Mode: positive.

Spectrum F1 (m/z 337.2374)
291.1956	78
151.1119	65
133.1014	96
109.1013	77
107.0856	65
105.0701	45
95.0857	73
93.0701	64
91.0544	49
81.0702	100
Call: The ion is C20H33O4+. It comes off at 780 s.
Peaks: 81.0702 C6H9+ | 91.0544 C7H7+ | 93.0701 C7H9+ | 95.0857 C7H11+ | 105.0701 C8H9+ | 107.0856 C8H11+ | 109.1013 C8H13+ | 133.1014 C10H13+ | 151.1119 C10H15O+ loss of C10H18O3 | 291.1956 C18H27O3+ loss of C2H6O

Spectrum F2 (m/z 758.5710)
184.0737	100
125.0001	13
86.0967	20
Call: Level 3: PC 34:2 | C42H80NO8P | [M+H]+. It comes off at 778 s.
Peaks: 86.0967 C5H12N+ | 125.0001 C2H6O4P+ | 184.0737 C5H15NO4P+

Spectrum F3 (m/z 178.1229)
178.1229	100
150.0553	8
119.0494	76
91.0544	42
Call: The ion is C11H16NO+. It comes off at 777 s.
Ranked candidates for C11H16NO [M]+: 0.12 [(E)-2-(4-hydroxyphenyl)ethenyl]-trimethylazanium, C[N+](C)(C)C=Cc1ccc(O)cc1 | 0.10 trimethyl(phenacyl)azanium, C[N+](C)(C)CC(=O)c1ccccc1 | 0.06 trimethyl-(4-methylbenzoyl)azanium, Cc1ccc(C(=O)[N+](C)(C)C)cc1 | 0.05 (2-formylphenyl)methyl-trimethylazanium, C[N+](C)(C)Cc1ccccc1C=O | 0.67 not listed
Peaks: 91.0544 C7H7+ loss of C4H9NO | 119.0494 C8H7O+ loss of C3H9N | 178.1229 C11H16NO+ (precursor)

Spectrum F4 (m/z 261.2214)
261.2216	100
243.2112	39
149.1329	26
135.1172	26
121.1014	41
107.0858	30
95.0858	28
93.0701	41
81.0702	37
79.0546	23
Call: The ion is C18H29O+. It comes off at 776 s.
Peaks: 79.0546 C6H7+ loss of C12H22O | 81.0702 C6H9+ loss of C12H20O | 93.0701 C7H9+ loss of C11H20O | 95.0858 C7H11+ loss of C11H18O | 107.0858 C8H11+ loss of C10H18O | 121.1014 C9H13+ loss of C9H16O | 135.1172 C10H15+ loss of C8H14O | 149.1329 C11H17+ loss of C7H12O | 243.2112 C18H27+ loss of H2O | 261.2216 C18H29O+ (precursor)

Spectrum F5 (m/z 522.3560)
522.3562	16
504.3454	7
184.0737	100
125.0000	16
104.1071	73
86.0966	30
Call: Level 3: LPC 18:1 | C26H52NO7P | [M+H]+. It comes off at 791 s.
Peaks: 86.0966 C5H12N+ | 104.1071 C5H14NO+ | 125.0000 C2H6O4P+ | 184.0737 C5H15NO4P+ | 504.3454 C26H51NO6P+ loss of H2O | 522.3562 C26H53NO7P+ (precursor)

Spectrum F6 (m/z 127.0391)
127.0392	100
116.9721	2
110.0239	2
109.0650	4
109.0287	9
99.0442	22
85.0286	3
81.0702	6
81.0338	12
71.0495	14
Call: The ion is C6H7O3+. It comes off at 776 s.
Peaks: 71.0495 C4H7O+ loss of C2O2 | 81.0338 C5H5O+ loss of CH2O2 | 85.0286 C4H5O2+ loss of C2H2O | 99.0442 C5H7O2+ loss of CO | 109.0287 C6H5O2+ loss of H2O | 127.0392 C6H7O3+ (precursor)

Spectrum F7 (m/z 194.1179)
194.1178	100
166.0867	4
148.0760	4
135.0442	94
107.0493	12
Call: The ion is C11H16NO2+. It comes off at 780 s.
Peaks: 107.0493 C7H7O+ loss of C4H9NO | 135.0442 C8H7O2+ loss of C3H9N | 148.0760 C9H10NO+ loss of C2H6O | 166.0867 C9H12NO2+ loss of C2H4 | 194.1178 C11H16NO2+ (precursor)

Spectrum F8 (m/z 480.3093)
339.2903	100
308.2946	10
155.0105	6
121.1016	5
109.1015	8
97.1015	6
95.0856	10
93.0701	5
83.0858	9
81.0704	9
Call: LPE 18:1, C23H46NO7P, [M+H]+; lysophosphatidylethanolamine by its class-specific fragments. It comes off at 779 s.
Peaks: 81.0704 C6H9+ | 83.0858 C6H11+ | 93.0701 C7H9+ | 95.0856 C7H11+ | 97.1015 C7H13+ | 109.1015 C8H13+ | 121.1016 C9H13+ | 155.0105 C3H8O5P+ | 308.2946 C20H38NO+ loss of C3H9O6P | 339.2903 C21H39O3+ loss of C2H8NO4P

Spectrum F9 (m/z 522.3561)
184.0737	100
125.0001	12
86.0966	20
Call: The ion is C26H53NO7P+. Class: Glycerophospholipids. It comes off at 773 s.
Peaks: 86.0966 C5H12N+ | 125.0001 C2H6O4P+ | 184.0737 C5H15NO4P+

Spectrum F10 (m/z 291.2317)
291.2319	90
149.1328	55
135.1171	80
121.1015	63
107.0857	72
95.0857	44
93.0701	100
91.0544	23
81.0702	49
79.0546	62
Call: The ion is C19H31O2+. It comes off at 777 s.
Peaks: 79.0546 C6H7+ | 81.0702 C6H9+ | 91.0544 C7H7+ | 93.0701 C7H9+ loss of C12H22O2 | 95.0857 C7H11+ loss of C12H20O2 | 107.0857 C8H11+ loss of C11H20O2 | 121.1015 C9H13+ loss of C10H18O2 | 135.1171 C10H15+ loss of C9H16O2 | 149.1328 C11H17+ loss of C8H14O2 | 291.2319 C19H31O2+ (precursor)

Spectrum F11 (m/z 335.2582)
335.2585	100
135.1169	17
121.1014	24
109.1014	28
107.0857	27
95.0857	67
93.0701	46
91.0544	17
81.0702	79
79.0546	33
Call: The ion is C21H35O3+. It comes off at 775 s.
Peaks: 79.0546 C6H7+ | 81.0702 C6H9+ | 91.0544 C7H7+ | 93.0701 C7H9+ | 95.0857 C7H11+ | 107.0857 C8H11+ | 109.1014 C8H13+ | 121.1014 C9H13+ | 135.1169 C10H15+ | 335.2585 C21H35O3+ (precursor)

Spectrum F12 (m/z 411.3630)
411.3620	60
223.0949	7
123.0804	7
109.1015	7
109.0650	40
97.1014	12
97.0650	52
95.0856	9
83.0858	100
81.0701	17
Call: Likely formula C29H46O ([M+H]+, ion C29H47O+). It comes off at 794 s.
Ranked candidates for C29H46O [M+H]+: 0.49 Stigmasta-4,22-dien-3-one, CCC(C=CC(C)C1CCC2C3CCC4=CC(=O)CCC4(C)C3CCC12C)C(C)C | 0.04 C=C(C)C(C)(C)CCC(C)C1CCC2C3CCC4=CC(=O)CCC4(C)C3CCC12C | 0.04 CCC(=CCC(C)C)C(C)C1CCC2C3CCC4=CC(=O)CCC4(C)C3CCC12C | 0.43 not listed
Peaks: 81.0701 C6H9+ | 83.0858 C6H11+ | 95.0856 C7H11+ | 97.0650 C6H9O+ | 97.1014 C7H13+ | 109.0650 C7H9O+ | 109.1015 C8H13+ | 123.0804 C8H11O+ | 411.3620 C29H47O+ (precursor)

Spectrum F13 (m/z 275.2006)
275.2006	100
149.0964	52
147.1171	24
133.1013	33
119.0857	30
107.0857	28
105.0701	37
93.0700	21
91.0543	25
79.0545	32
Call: The ion is C18H27O2+. It comes off at 784 s.
Peaks: 79.0545 C6H7+ loss of C12H20O2 | 91.0543 C7H7+ loss of C11H20O2 | 93.0700 C7H9+ loss of C11H18O2 | 105.0701 C8H9+ loss of C10H18O2 | 107.0857 C8H11+ loss of C10H16O2 | 119.0857 C9H11+ loss of C9H16O2 | 133.1013 C10H13+ loss of C8H14O2 | 147.1171 C11H15+ loss of C7H12O2 | 149.0964 C10H13O+ loss of C8H14O | 275.2006 C18H27O2+ (precursor)

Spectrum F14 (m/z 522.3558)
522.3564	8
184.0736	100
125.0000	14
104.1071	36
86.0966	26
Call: Fragments are those of a lysophosphatidylcholine. Mass fits LPC 18:1, C26H52NO7P, as [M+H]+. It comes off at 782 s.
Peaks: 86.0966 C5H12N+ | 104.1071 C5H14NO+ | 125.0000 C2H6O4P+ | 184.0736 C5H15NO4P+ | 522.3564 C26H53NO7P+ (precursor)

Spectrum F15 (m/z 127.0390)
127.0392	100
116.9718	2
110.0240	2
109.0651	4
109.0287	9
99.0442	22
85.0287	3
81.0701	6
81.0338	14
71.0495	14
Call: The ion is C6H7O3+. It comes off at 785 s.
Peaks: 71.0495 C4H7O+ loss of C2O2 | 81.0338 C5H5O+ loss of CH2O2 | 85.0287 C4H5O2+ loss of C2H2O | 99.0442 C5H7O2+ loss of CO | 109.0287 C6H5O2+ loss of H2O | 127.0392 C6H7O3+ (precursor)

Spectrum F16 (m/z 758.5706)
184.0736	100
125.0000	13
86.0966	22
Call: Fragments are those of a phosphatidylcholine. Mass fits PC 34:2, C42H80NO8P, as [M+H]+. It comes off at 787 s.
Peaks: 86.0966 C5H12N+ | 125.0000 C2H6O4P+ | 184.0736 C5H15NO4P+

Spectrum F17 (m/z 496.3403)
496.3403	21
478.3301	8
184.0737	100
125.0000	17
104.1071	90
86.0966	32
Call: LPC 16:0, C24H50NO7P, [M+H]+; lysophosphatidylcholine by its class-specific fragments. Branching and the place of the chain on the backbone are not determined. It comes off at 781 s.
Peaks: 86.0966 C5H12N+ | 104.1071 C5H14NO+ | 125.0000 C2H6O4P+ | 184.0737 C5H15NO4P+ | 478.3301 C24H49NO6P+ loss of H2O | 496.3403 C24H51NO7P+ (precursor)

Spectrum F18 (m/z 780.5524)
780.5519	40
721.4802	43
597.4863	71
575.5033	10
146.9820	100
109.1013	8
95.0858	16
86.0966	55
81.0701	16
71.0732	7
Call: Likely formula C42H80NO8P ([M+Na]+, ion C42H80NNaO8P+). Class: Glycerophospholipids. It comes off at 793 s.
Peaks: 81.0701 C6H9+ | 86.0966 C5H12N+ | 95.0858 C7H11+ | 109.1013 C8H13+ | 146.9820 C2H5NaO4P+ | 721.4802 C39H71NaO8P+ loss of C3H9N | 780.5519 C42H80NNaO8P+ (precursor)

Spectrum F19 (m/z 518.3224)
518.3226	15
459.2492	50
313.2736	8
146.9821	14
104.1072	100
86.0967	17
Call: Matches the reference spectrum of LPC 16:0: C24H50NO7P, ion [M+Na]+. The spectrum gives chain length, not branching or attachment site. (lysophosphatidylcholine). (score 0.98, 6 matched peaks). It comes off at 776 s.
Peaks: 86.0967 C5H12N+ | 104.1072 C5H14NO+ | 146.9821 C2H5NaO4P+ | 313.2736 C19H37O3+ | 459.2492 C21H41NaO7P+ loss of C3H9N | 518.3226 C24H50NNaO7P+ (precursor)

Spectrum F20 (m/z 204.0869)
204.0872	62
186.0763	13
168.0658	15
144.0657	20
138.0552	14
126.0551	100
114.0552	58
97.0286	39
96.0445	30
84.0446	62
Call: The ion is C8H14NO5+. Class: Organooxygen compounds. It comes off at 785 s.
Peaks: 84.0446 C4H6NO+ loss of C4H8O4 | 96.0445 C5H6NO+ loss of C3H8O4 | 97.0286 C5H5O2+ loss of C3H9NO3 | 114.0552 C5H8NO2+ loss of C3H6O3 | 126.0551 C6H8NO2+ loss of C2H6O3 | 138.0552 C7H8NO2+ loss of CH6O3 | 144.0657 C6H10NO3+ loss of C2H4O2 | 168.0658 C8H10NO3+ loss of 2 H2O | 186.0763 C8H12NO4+ loss of H2O | 204.0872 C8H14NO5+ (precursor)

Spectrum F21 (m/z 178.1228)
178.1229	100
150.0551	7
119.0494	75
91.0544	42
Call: The ion is C11H16NO+. It comes off at 787 s.
Ranked candidates for C11H16NO [M]+: 0.12 [(E)-2-(4-hydroxyphenyl)ethenyl]-trimethylazanium, C[N+](C)(C)C=Cc1ccc(O)cc1 | 0.10 trimethyl(phenacyl)azanium, C[N+](C)(C)CC(=O)c1ccccc1 | 0.06 trimethyl-(4-methylbenzoyl)azanium, Cc1ccc(C(=O)[N+](C)(C)C)cc1 | 0.05 (2-formylphenyl)methyl-trimethylazanium, C[N+](C)(C)Cc1ccccc1C=O | 0.67 not listed
Peaks: 91.0544 C7H7+ loss of C4H9NO | 119.0494 C8H7O+ loss of C3H9N | 178.1229 C11H16NO+ (precursor)

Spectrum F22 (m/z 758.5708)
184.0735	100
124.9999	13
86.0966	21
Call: Lipid: PC 34:2 (C42H80NO8P, [M+H]+). It comes off at 795 s.
Peaks: 86.0966 C5H12N+ | 124.9999 C2H6O4P+ | 184.0735 C5H15NO4P+

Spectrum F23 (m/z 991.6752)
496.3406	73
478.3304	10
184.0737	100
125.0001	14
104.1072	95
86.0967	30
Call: The ion is C48H101N2O14P2+. It comes off at 772 s.
Peaks: 86.0967 C5H12N+ | 104.1072 C5H14NO+ | 125.0001 C2H6O4P+ | 184.0737 C5H15NO4P+ | 496.3406 C24H51NO7P+

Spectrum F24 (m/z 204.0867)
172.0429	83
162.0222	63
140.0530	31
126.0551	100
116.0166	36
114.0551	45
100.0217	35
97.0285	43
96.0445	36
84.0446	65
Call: The ion is C8H14NO5+. It comes off at 795 s.
Ranked candidates: 0.09 CC1=NC2C(O1)OC(CO)C(O)C2O as [M+H]+ | 0.05 C=C(O)NC1C(O)OC(CO)C(O)C1O as [M+H-H2O]+ | 0.86 not listed
Peaks: 84.0446 C4H6NO+ loss of C4H8O4 | 96.0445 C5H6NO+ loss of C3H8O4 | 97.0285 C5H5O2+ loss of C3H9NO3 | 114.0551 C5H8NO2+ loss of C3H6O3 | 126.0551 C6H8NO2+ loss of C2H6O3

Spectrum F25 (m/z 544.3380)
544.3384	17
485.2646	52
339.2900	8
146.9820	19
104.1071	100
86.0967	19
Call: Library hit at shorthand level: LPC 18:1 | C26H52NO7P | [M+Na]+. (lysophosphatidylcholine). It comes off at 786 s.
Peaks: 86.0967 C5H12N+ | 104.1071 C5H14NO+ | 146.9820 C2H5NaO4P+ | 339.2900 C21H39O3+ | 485.2646 C23H43NaO7P+ loss of C3H9N | 544.3384 C26H52NNaO7P+ (precursor)

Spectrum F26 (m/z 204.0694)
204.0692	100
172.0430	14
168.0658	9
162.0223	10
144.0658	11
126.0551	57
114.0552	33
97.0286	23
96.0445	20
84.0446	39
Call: The ion is C8H14NO3S+. It comes off at 788 s.
Peaks: 84.0446 C4H6NO+ loss of C4H8O2S | 96.0445 C5H6NO+ loss of C3H8O2S | 97.0286 C5H5O2+ loss of C3H9NOS | 114.0552 C5H8NO2+ loss of C3H6OS | 126.0551 C6H8NO2+ loss of C2H6OS | 144.0658 C6H10NO3+ loss of C2H4S | 162.0223 C5H8NO3S+ loss of C3H6 | 168.0658 C8H10NO3+ loss of H4S | 172.0430 C7H10NO2S+ loss of CH4O | 204.0692 C8H14NO3S+ (precursor)

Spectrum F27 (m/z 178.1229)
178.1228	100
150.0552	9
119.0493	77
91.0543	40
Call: The ion is C11H16NO+. It comes off at 797 s.
Ranked candidates for C11H16NO [M]+: 0.12 [(E)-2-(4-hydroxyphenyl)ethenyl]-trimethylazanium, C[N+](C)(C)C=Cc1ccc(O)cc1 | 0.10 trimethyl(phenacyl)azanium, C[N+](C)(C)CC(=O)c1ccccc1 | 0.06 trimethyl-(4-methylbenzoyl)azanium, Cc1ccc(C(=O)[N+](C)(C)C)cc1 | 0.05 (2-formylphenyl)methyl-trimethylazanium, C[N+](C)(C)Cc1ccccc1C=O | 0.67 not listed
Peaks: 91.0543 C7H7+ loss of C4H9NO | 119.0493 C8H7O+ loss of C3H9N | 178.1228 C11H16NO+ (precursor)

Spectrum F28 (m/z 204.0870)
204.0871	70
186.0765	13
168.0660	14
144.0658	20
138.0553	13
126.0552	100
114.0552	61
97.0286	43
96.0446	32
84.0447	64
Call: The ion is C8H14NO5+. Class: Organooxygen compounds. It comes off at 772 s.
Peaks: 84.0447 C4H6NO+ loss of C4H8O4 | 96.0446 C5H6NO+ loss of C3H8O4 | 97.0286 C5H5O2+ loss of C3H9NO3 | 114.0552 C5H8NO2+ loss of C3H6O3 | 126.0552 C6H8NO2+ loss of C2H6O3 | 138.0553 C7H8NO2+ loss of CH6O3 | 144.0658 C6H10NO3+ loss of C2H4O2 | 168.0660 C8H10NO3+ loss of 2 H2O | 186.0765 C8H12NO4+ loss of H2O | 204.0871 C8H14NO5+ (precursor)

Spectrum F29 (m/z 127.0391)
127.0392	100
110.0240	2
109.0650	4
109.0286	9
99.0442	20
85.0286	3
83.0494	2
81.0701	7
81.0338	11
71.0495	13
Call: The ion is C6H7O3+. It comes off at 795 s.
Peaks: 71.0495 C4H7O+ loss of C2O2 | 81.0338 C5H5O+ loss of CH2O2 | 83.0494 C5H7O+ loss of CO2 | 85.0286 C4H5O2+ loss of C2H2O | 99.0442 C5H7O2+ loss of CO | 109.0286 C6H5O2+ loss of H2O | 127.0392 C6H7O3+ (precursor)

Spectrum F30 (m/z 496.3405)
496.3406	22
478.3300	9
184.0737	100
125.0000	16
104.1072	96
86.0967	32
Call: Lipid: LPC 16:0 (C24H50NO7P, [M+H]+). It comes off at 773 s.
Peaks: 86.0967 C5H12N+ | 104.1072 C5H14NO+ | 125.0000 C2H6O4P+ | 184.0737 C5H15NO4P+ | 478.3300 C24H49NO6P+ loss of H2O | 496.3406 C24H51NO7P+ (precursor)

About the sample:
Study organism: Solanum lycopersicum
MS platform: Q Exactive
Study design: Untargeted LC-MS profiling of tomato (Solanum lycopersicum) tissues, seedlings, soil and endophytic fungi (Ampelomyces, Penicillium). The design compares plant parts and seedling stages.
Preparation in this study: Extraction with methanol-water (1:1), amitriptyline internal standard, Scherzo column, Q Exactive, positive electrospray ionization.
Sample metadata: method: Scherzo column, positive ESI, Q Exactive; extract: methanol-water (1:1)
Dataset: Tomato Endophyte Positive Mode
